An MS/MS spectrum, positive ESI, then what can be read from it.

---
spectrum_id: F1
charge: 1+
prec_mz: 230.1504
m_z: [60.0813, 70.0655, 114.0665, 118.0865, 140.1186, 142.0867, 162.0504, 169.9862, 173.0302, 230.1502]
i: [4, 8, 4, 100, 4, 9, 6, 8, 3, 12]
ion: [null, "C4H8N+", "C4H8N3O+", "C5H12NO2+", "C7H14N3+ loss of C3H6O3", "C7H12NO2+ loss of C3H8N2O", null, null, null, "precursor"]
Call: Composition C10H20N3O3+; not identified further. Another ion of the same compound would help confirm this. Eluted at 0.2 min.

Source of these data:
Sample origin: Homo sapiens
Mass spectrometer: Q Exactive
Run details: material: serum
Study: U19 T1000 Serum Untargeted Metabolomics
Keywords: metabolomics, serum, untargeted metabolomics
